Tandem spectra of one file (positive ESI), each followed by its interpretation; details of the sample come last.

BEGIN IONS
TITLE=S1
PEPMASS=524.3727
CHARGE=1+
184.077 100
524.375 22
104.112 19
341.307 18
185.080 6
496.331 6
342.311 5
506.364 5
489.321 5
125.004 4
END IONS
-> Tentative: LPC 18:0 (C26H54NO7P, [M+H]+). Class: lysophosphatidylcholine. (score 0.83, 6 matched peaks). Elutes at 7.4 min.
Peak assignments: 184.077: C12H10NO+; 341.307: C21H41O3+ (loss of C5H14NO4P); 506.364: C26H53NO6P+ (loss of H2O); 524.375: precursor

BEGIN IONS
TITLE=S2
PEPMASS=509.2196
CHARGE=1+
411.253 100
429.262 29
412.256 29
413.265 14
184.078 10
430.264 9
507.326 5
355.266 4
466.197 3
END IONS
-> C24H38NaO8S+; most likely C24H38O8S as [M+Na]+. No structure assigned. Class: Steroids and steroid derivatives. (p = 0.96). Elutes at 4.7 min.
Candidates for C24H38O8S [M+Na]+, with the chance of each: CC(CCC(=O)O)C1CCC2C3C(O)CC4CC(OS(=O)(=O)O)CCC4(C)C3CC(=O)C12C (in silico), p=13%; CC(CCC(=O)O)C1CCC2C3C(OS(=O)(=O)O)CC4CC(=O)CCC4(C)C3CC(O)C12C, p=13%; CC(CCC(=O)O)C1CCC2C3C(=O)CC4CC(O)CCC4(C)C3CC(OS(=O)(=O)O)C12C (in silico), p=3%; none of these, p=71%
Peak assignments: 355.266: C22H36NaO2+ (loss of C2H2O6S); 411.253: C24H36NaO4+ (loss of H2O4S); 413.265: C24H38NaO4+ (loss of O4S); 429.262: C24H38NaO5+ (loss of SO3)

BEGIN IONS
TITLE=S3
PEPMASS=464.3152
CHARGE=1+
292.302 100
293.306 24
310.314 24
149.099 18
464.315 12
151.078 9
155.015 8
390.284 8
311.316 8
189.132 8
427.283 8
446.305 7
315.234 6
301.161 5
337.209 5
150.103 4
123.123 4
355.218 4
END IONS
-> C23H47NO6P+; most likely C23H46NO6P as [M+H]+. No structure assigned. Class: Glycerophospholipids. (p = 0.94). Elutes at 6.9 min.
Candidates for C23H46NO6P [M+H]+, with the chance of each: CCCCCC=CCC=CCCCCCCCCNCCOP(=O)(O)OCC(O)CO (in silico), p=14%; none of these, p=86%
Peak assignments: 292.302: C20H38N+ (loss of C3H9O6P); 310.314: C20H40NO+ (loss of C3H7O5P); 315.234: C21H31O2+ (loss of C2H16NO4P); 446.305: C23H45NO5P+ (loss of H2O); 464.315: precursor

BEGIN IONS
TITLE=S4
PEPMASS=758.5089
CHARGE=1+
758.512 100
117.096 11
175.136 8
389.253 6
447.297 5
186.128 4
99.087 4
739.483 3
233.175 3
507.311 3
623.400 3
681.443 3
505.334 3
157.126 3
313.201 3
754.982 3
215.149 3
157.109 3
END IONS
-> Formula C43H61F2N9O ([M+H]+), rings plus double bonds: 17. No structure assigned. Elutes at 8.6 min.
Peak assignments: 157.109: C6H13N4O+; 758.512: precursor

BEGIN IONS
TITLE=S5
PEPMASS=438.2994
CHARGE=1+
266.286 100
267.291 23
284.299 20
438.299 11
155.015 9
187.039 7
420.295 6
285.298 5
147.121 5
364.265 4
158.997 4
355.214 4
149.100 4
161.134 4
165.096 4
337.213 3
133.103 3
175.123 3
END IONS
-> Level 3: C21H44NO6P | [M+H]+ | LPE O-16:1 or isomer. Double-bond position and branching are not determined. Class: ether lysophosphatidylethanolamine. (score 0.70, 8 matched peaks). Elutes at 6.8 min.
Peak assignments: 266.286: C18H36N+ (loss of C3H9O6P); 284.299: C18H38NO+ (loss of C3H7O5P); 364.265: C18H39NO4P+ (loss of C3H6O2); 438.299: precursor

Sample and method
Source: Mus musculus
Mass spectrometer: impact
Study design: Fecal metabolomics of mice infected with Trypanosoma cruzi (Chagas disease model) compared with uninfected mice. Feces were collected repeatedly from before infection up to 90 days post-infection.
Material: feces
Latitude and longitude as deposited: 32.84 N, 117.26 W
Extract: 50% methanol
Time: day 28 post-infection
Infection phase: post
Treatment: Trypanosoma cruzi infection (CL+Luc)
Method: LC-MS C18 positive ESI, maXis Impact
Health: Chagas disease (infected)
